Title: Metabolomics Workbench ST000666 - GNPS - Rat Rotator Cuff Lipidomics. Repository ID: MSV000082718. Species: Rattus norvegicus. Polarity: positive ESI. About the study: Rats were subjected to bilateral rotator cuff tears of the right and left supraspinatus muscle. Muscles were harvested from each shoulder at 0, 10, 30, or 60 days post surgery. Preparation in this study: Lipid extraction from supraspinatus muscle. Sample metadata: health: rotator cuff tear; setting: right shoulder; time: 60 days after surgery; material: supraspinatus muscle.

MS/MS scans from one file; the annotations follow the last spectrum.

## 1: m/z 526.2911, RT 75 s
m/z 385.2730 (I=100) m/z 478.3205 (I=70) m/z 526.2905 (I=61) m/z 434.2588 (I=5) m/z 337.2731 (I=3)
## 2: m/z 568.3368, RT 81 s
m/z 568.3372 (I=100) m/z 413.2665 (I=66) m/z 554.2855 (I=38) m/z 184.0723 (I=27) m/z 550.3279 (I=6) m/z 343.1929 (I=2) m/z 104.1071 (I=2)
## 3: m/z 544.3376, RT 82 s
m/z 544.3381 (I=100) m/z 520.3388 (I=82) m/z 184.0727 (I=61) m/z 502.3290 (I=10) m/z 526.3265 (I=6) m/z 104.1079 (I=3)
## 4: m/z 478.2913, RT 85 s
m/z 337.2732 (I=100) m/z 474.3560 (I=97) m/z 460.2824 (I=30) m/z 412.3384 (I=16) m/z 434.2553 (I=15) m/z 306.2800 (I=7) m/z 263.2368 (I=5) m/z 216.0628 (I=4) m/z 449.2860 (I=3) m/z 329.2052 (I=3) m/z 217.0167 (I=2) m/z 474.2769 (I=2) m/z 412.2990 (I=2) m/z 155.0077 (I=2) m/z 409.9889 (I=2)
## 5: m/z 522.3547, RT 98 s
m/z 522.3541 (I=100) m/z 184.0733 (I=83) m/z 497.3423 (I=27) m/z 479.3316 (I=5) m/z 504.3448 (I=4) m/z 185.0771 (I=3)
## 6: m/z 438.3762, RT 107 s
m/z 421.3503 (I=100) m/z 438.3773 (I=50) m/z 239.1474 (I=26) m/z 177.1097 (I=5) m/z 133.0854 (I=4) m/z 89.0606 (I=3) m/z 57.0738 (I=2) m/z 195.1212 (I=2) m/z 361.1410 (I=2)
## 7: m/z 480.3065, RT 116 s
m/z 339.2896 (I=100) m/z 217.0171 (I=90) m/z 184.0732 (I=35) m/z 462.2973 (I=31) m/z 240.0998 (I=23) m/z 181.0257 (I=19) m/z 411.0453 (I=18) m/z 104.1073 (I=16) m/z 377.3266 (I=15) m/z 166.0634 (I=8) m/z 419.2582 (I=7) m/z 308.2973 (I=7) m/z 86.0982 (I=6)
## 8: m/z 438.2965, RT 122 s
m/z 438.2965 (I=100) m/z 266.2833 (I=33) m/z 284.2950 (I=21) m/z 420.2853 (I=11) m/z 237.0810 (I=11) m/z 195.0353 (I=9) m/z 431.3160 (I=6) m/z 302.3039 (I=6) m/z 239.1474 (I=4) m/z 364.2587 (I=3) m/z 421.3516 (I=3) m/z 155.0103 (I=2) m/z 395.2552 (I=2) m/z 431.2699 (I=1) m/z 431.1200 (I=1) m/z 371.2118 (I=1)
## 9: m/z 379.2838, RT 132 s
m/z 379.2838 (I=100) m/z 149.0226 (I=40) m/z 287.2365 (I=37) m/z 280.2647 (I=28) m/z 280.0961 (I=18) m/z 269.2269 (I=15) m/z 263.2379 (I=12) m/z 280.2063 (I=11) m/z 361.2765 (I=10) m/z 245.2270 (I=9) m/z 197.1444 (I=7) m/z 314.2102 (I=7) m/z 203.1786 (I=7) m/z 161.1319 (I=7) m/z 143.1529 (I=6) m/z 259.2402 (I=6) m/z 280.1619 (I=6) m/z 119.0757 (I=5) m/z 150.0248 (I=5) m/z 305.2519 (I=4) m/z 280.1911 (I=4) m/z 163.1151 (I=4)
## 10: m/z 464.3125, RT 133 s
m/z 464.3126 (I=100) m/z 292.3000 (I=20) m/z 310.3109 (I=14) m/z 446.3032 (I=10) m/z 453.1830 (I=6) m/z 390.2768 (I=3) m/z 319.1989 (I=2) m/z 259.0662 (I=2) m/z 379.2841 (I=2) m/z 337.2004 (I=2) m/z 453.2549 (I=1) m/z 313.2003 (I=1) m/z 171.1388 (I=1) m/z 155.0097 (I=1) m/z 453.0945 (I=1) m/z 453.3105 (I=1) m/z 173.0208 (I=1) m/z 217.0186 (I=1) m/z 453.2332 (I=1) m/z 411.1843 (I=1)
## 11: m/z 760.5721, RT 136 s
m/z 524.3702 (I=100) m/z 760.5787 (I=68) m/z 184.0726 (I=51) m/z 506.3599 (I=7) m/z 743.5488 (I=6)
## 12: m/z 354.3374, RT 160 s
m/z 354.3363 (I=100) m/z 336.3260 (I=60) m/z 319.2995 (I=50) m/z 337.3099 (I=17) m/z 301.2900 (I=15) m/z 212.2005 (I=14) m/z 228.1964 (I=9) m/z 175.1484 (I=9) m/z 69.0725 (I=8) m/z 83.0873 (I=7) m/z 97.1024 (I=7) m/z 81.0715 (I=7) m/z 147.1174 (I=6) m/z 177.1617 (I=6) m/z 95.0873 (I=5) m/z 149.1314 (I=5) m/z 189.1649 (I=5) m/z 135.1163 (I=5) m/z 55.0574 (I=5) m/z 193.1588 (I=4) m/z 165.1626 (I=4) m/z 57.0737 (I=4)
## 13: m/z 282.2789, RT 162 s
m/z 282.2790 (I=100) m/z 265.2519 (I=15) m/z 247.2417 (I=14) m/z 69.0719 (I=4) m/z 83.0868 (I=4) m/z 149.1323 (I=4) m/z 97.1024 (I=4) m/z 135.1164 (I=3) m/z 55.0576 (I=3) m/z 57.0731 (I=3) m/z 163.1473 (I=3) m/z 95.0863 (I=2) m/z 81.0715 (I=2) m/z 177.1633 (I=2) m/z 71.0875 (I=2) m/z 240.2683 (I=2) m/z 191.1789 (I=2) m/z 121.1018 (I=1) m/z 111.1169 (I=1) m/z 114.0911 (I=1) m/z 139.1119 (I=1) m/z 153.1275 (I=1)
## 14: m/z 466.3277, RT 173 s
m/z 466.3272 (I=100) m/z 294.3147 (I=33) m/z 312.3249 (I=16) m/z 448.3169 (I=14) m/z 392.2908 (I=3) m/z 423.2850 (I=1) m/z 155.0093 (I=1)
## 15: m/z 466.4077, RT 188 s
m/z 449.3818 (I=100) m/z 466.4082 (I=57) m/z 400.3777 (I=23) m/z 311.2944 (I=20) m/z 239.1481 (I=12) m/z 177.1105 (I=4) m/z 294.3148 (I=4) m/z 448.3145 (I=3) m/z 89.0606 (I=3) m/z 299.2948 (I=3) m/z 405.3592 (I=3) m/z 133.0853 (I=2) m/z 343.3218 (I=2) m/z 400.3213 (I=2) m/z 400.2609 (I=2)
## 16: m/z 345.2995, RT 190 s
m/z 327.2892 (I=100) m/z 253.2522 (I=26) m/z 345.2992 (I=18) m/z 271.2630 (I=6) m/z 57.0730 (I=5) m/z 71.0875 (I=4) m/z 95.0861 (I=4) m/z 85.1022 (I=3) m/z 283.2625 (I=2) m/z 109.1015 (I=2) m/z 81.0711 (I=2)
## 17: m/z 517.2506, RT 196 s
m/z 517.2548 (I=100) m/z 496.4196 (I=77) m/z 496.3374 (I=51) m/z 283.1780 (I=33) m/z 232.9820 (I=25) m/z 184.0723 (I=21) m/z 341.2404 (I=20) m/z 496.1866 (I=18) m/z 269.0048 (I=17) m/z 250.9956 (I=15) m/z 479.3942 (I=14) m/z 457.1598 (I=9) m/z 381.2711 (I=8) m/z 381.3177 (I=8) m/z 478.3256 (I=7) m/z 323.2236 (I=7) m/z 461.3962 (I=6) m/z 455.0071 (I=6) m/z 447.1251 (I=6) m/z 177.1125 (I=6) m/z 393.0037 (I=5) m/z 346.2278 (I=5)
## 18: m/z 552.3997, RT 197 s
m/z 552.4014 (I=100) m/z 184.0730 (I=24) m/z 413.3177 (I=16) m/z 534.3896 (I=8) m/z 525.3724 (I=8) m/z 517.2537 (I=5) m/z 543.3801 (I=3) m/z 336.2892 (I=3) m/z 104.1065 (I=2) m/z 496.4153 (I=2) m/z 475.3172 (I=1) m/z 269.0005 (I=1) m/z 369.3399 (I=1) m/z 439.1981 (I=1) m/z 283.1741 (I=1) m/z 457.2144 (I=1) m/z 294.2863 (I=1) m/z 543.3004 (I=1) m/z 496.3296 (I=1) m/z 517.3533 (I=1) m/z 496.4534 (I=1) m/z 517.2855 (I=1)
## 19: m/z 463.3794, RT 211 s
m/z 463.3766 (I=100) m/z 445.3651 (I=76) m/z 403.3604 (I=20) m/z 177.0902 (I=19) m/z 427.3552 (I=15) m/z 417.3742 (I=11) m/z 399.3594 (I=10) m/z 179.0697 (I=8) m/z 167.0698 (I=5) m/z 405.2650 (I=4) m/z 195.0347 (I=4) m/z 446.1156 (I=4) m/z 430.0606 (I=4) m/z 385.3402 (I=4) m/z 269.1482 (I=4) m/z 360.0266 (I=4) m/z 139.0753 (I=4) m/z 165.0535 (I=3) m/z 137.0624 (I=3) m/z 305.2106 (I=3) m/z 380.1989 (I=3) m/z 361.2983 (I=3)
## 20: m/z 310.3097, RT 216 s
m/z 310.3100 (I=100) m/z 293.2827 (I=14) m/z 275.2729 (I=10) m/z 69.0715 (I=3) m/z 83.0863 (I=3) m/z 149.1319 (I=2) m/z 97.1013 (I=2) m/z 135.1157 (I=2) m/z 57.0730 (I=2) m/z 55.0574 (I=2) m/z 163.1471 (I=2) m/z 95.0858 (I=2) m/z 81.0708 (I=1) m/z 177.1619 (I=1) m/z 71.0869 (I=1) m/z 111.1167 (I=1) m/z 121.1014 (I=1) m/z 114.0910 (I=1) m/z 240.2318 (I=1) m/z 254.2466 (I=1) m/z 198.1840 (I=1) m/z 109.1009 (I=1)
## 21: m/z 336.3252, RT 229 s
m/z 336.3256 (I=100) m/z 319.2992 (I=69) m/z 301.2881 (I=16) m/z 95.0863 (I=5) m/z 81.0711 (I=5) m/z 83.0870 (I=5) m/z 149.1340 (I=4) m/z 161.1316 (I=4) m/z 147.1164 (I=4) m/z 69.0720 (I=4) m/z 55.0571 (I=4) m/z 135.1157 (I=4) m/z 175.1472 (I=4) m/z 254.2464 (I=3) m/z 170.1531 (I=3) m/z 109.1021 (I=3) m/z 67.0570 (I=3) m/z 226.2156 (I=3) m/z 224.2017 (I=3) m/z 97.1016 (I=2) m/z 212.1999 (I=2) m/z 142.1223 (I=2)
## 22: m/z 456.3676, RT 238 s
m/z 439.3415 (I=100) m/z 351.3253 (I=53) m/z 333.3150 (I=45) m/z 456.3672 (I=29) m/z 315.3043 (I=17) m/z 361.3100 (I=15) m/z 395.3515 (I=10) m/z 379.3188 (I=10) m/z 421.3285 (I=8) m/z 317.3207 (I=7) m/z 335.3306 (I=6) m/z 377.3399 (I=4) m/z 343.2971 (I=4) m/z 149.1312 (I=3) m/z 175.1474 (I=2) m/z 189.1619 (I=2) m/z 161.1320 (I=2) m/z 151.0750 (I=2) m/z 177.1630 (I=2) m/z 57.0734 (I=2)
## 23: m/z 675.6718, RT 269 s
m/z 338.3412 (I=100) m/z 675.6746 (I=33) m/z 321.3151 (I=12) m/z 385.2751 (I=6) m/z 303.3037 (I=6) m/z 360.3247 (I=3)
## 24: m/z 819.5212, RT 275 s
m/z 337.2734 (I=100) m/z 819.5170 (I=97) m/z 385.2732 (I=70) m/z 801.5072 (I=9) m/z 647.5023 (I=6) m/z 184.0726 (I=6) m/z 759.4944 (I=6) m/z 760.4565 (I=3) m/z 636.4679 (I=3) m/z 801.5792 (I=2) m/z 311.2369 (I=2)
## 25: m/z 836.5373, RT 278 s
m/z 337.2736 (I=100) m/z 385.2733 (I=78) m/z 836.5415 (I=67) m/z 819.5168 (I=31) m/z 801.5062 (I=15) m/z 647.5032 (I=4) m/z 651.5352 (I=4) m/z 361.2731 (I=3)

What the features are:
1 (526.2911): Level 3: LPE 22:6 | C27H44NO7P | [M+H]+.
Peak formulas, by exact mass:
  m/z 526.2905 C27H45NO7P+ precursor
  m/z 385.2730 C25H37O3+
2 (568.3368): LPC 22:6, C30H50NO7P, [M+H]+; lysophosphatidylcholine by its class-specific fragments.
Peak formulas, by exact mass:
  m/z 568.3372 C30H51NO7P+ precursor
  m/z 550.3279 C30H49NO6P+ loss of H2O
  m/z 184.0723 C5H15NO4P+
3 (544.3376): Level 3: LPC 20:4 | C28H50NO7P | [M+H]+.
Peak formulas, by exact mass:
  m/z 544.3381 C28H51NO7P+ precursor
  m/z 526.3265 C28H49NO6P+ loss of H2O
  m/z 502.3290 C26H49NO6P+ loss of C2H2O
  m/z 184.0727 C5H15NO4P+
4 (478.2913): LPE 18:2, C23H44NO7P, [M+H]+; lysophosphatidylethanolamine by its class-specific fragments.
Peak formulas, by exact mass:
  m/z 460.2824 C23H43NO6P+ loss of H2O
  m/z 337.2732 C21H37O3+
  m/z 306.2800 C20H36NO+
  m/z 263.2368 C18H31O+
5 (522.3547): Ion formula C26H53NO7P+; adduct and structure open.
Peak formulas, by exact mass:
  m/z 522.3541 C26H53NO7P+ precursor
  m/z 504.3448 C26H51NO6P+ loss of H2O
  m/z 184.0733 C5H15NO4P+
6 (438.3762): Likely formula C23H48O6 ([M+NH4]+, ion C23H52NO6+).
Peak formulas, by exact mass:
  m/z 438.3773 C23H52NO6+ precursor
  m/z 421.3503 C23H49O6+ loss of NH3
  m/z 239.1474 C10H23O6+
Possible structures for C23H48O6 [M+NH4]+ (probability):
  2-[2-[2-[2-(2-tridecoxyethoxy)ethoxy]ethoxy]ethoxy]ethanol, CCCCCCCCCCCCCOCCOCCOCCOCCOCCO: 0.13
  CC(C)CCCCCCCCCCOCCOCCOCCOCCOCCO: 0.09
  CCCCCCCCCCC(C)COCCOCCOCCOCCOCCO (in silico): 0.03
  other: 0.75
7 (480.3065): Ion formula C23H47NO7P+; adduct and structure open. Class: Glycerophospholipids.
Peak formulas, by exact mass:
  m/z 462.2973 C23H45NO6P+ loss of H2O
  m/z 339.2896 C21H39O3+
  m/z 240.0998 C8H19NO5P+
  m/z 184.0732 C5H15NO4P+
  m/z 181.0257 C5H10O5P+
  m/z 166.0634 C5H13NO3P+
  m/z 104.1073 C5H14NO+
8 (438.2965): Tentative: LPE O-16:1 (C21H44NO6P, [M+H]+).
Peak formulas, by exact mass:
  m/z 438.2965 C21H45NO6P+ precursor
  m/z 420.2853 C21H43NO5P+ loss of H2O
  m/z 364.2587 C18H39NO4P+ loss of C3H6O2
  m/z 284.2950 C18H38NO+
  m/z 266.2833 C18H36N+
  m/z 155.0103 C3H8O5P+
9 (379.2838): Likely formula C23H38O4 ([M+H]+, ion C23H39O4+).
Peak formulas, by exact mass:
  m/z 379.2838 C23H39O4+ precursor
  m/z 287.2365 C20H31O+ loss of C3H8O3
  m/z 269.2269 C20H29+
  m/z 263.2379 C18H31O+
  m/z 259.2402 C19H31+
  m/z 245.2270 C18H29+
  m/z 203.1786 C15H23+
  m/z 161.1319 C12H17+
  m/z 149.0226 C8H5O3+
10 (464.3125): [M+H]+ of LPE O-18:2, C23H46NO6P.
Peak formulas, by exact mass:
  m/z 464.3126 C23H47NO6P+ precursor
  m/z 446.3032 C23H45NO5P+ loss of H2O
  m/z 390.2768 C20H41NO4P+ loss of C3H6O2
  m/z 310.3109 C20H40NO+
  m/z 292.3000 C20H38N+
  m/z 171.1388 C10H19O2+
  m/z 155.0097 C3H8O5P+
11 (760.5721): Not annotated.
12 (354.3374): Ion formula C22H44NO2+; adduct and structure open.
Peak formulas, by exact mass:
  m/z 354.3363 C22H44NO2+ precursor
  m/z 337.3099 C22H41O2+ loss of NH3
  m/z 336.3260 C22H42NO+ loss of H2O
  m/z 319.2995 C22H39O+ loss of H2O + NH3
  m/z 301.2900 C22H37+ loss of 2 H2O + NH3
  m/z 228.1964 C13H26NO2+
  m/z 212.2005 C13H26NO+
  m/z 193.1588 C13H21O+
  m/z 175.1484 C13H19+
  m/z 165.1626 C12H21+
  m/z 149.1314 C11H17+
  m/z 147.1174 C11H15+
  m/z 135.1163 C10H15+
13 (282.2789): Likely formula C18H35NO ([M+H]+, ion C18H36NO+).
Peak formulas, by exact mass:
  m/z 282.2790 C18H36NO+ precursor
  m/z 265.2519 C18H33O+ loss of NH3
  m/z 247.2417 C18H31+ loss of H2O + NH3
  m/z 240.2683 C16H34N+ loss of C2H2O
  m/z 153.1275 C10H17O+
  m/z 149.1323 C11H17+
  m/z 139.1119 C9H15O+
  m/z 135.1164 C10H15+
  m/z 121.1018 C9H13+
  m/z 114.0911 C6H12NO+
  m/z 111.1169 C8H15+
  m/z 95.0863 C7H11+
14 (466.3277): Ion formula C23H49NO6P+; adduct and structure open.
Peak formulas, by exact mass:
  m/z 466.3272 C23H49NO6P+ precursor
  m/z 448.3169 C23H47NO5P+ loss of H2O
  m/z 423.2850 C21H44O6P+ loss of C2H5N
  m/z 392.2908 C20H43NO4P+ loss of C3H6O2
  m/z 312.3249 C20H42NO+
  m/z 294.3147 C20H40N+
15 (466.4077): Ion formula C25H56NO6+; adduct and structure open.
Peak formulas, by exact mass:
  m/z 466.4082 C25H56NO6+ precursor
  m/z 449.3818 C25H53O6+ loss of NH3
  m/z 400.3777 C24H50NO3+ loss of CH6O3
  m/z 239.1481 C10H23O6+
16 (345.2995): Ion formula C20H41O4+; adduct and structure open.
Peak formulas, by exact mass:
  m/z 345.2992 C20H41O4+ precursor
  m/z 327.2892 C20H39O3+ loss of H2O
  m/z 271.2630 C17H35O2+ loss of C3H6O2
  m/z 253.2522 C17H33O+ loss of C3H8O3
17 (517.2506): No annotation.
18 (552.3997): lysophosphatidylcholine; LPC 20:0; C28H58NO7P; [M+H]+.
Peak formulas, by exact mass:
  m/z 552.4014 C28H59NO7P+ precursor
  m/z 534.3896 C28H57NO6P+ loss of H2O
  m/z 475.3172 C25H48O6P+ loss of C3H11NO
  m/z 184.0730 C5H15NO4P+
  m/z 104.1065 C5H14NO+
19 (463.3794): Likely formula C29H50O4 ([M+H]+, ion C29H51O4+).
Peak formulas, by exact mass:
  m/z 463.3766 C29H51O4+ precursor
  m/z 445.3651 C29H49O3+ loss of H2O
  m/z 427.3552 C29H47O2+ loss of 2 H2O
  m/z 417.3742 C28H49O2+ loss of CH2O2
  m/z 399.3594 C28H47O+ loss of CH2O2 + H2O
  m/z 179.0697 C10H11O3+
  m/z 177.0902 C11H13O2+
  m/z 167.0698 C9H11O3+
  m/z 165.0535 C9H9O3+
  m/z 139.0753 C8H11O2+
Possible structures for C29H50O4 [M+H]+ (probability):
  CC1=C(C)C(=O)C2(CCC(C)(O)CCCC(C)CCCC(C)CCCC(C)C)OC2(C)C1=O: 0.12
  Alpha-Tocospiro A, CC(=O)C1(O)C(C)=C(C)C(=O)C12CCC(C)(CCCC(C)CCCC(C)CCCC(C)C)O2: 0.11
  CC1=C(CCC(C)(O)CCCC(C)CCCC(C)CCCC(C)C)C(=O)C2(C)OC2(C)C1=O: 0.11
  CC(=O)C12OC(C)(CCCC(C)CCCC(C)CCCC(C)C)CCC1(O)C(=O)C(C)=C2C: 0.05
  CC1=C2CCC(C)(CCCC(C)CCCC(C)CCCC(C)C)OC23OC3(C)C(C)(O)C1=O: 0.03
  other: 0.58
20 (310.3097): Ion formula C20H40NO+; adduct and structure open.
Peak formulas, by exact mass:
  m/z 310.3100 C20H40NO+ precursor
  m/z 293.2827 C20H37O+ loss of NH3
  m/z 275.2729 C20H35+ loss of H2O + NH3
  m/z 254.2466 C16H32NO+ loss of C4H8
  m/z 240.2318 C15H30NO+ loss of C5H10
  m/z 198.1840 C12H24NO+
  m/z 163.1471 C12H19+
  m/z 149.1319 C11H17+
  m/z 135.1157 C10H15+
  m/z 121.1014 C9H13+
  m/z 114.0910 C6H12NO+
  m/z 111.1167 C8H15+
  m/z 109.1009 C8H13+
  m/z 97.1013 C7H13+
  m/z 95.0858 C7H11+
  m/z 83.0863 C6H11+
21 (336.3252): Ion formula C22H42NO+; adduct and structure open.
Peak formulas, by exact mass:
  m/z 336.3256 C22H42NO+ precursor
  m/z 319.2992 C22H39O+ loss of NH3
  m/z 301.2881 C22H37+ loss of H2O + NH3
  m/z 254.2464 C16H32NO+ loss of C6H10
  m/z 226.2156 C14H28NO+
  m/z 175.1472 C13H19+
  m/z 170.1531 C10H20NO+
  m/z 161.1316 C12H17+
  m/z 147.1164 C11H15+
  m/z 135.1157 C10H15+
  m/z 109.1021 C8H13+
  m/z 95.0863 C7H11+
22 (456.3676): Ion formula C26H50NO5+; adduct and structure open. Class: Fatty Acyls.
Peak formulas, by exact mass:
  m/z 456.3672 C26H50NO5+ precursor
  m/z 439.3415 C26H47O5+ loss of NH3
  m/z 421.3285 C26H45O4+ loss of H2O + NH3
  m/z 395.3515 C25H47O3+ loss of CH3NO2
  m/z 379.3188 C24H43O3+ loss of C2H7NO2
  m/z 377.3399 C25H45O2+ loss of CH5NO3
  m/z 361.3100 C24H41O2+ loss of C2H9NO3
  m/z 351.3253 C23H43O2+
  m/z 335.3306 C23H43O+
  m/z 333.3150 C23H41O+
  m/z 317.3207 C23H41+
  m/z 315.3043 C23H39+
23 (675.6718): Ion formula C44H87N2O2+; adduct and structure open.
Peak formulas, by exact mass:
  m/z 675.6746 C44H87N2O2+ precursor
  m/z 338.3412 C22H44NO+
  m/z 321.3151 C22H41O+
  m/z 303.3037 C22H39+
24 (819.5212): Best ion formula, uncertain: C46H76O10P+.
Peak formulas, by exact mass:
  m/z 819.5170 C46H76O10P+ precursor
  m/z 801.5072 C46H74O9P+ loss of H2O
  m/z 759.4944 C44H72O8P+ loss of C2H4O2
  m/z 337.2734 C21H37O3+
25 (836.5373): Likely formula C46H75O10P ([M+NH4]+, ion C46H79NO10P+).
Peak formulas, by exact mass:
  m/z 836.5415 C46H79NO10P+ precursor
  m/z 819.5168 C46H76O10P+ loss of NH3
  m/z 801.5062 C46H74O9P+ loss of H2O + NH3
  m/z 337.2736 C21H37O3+
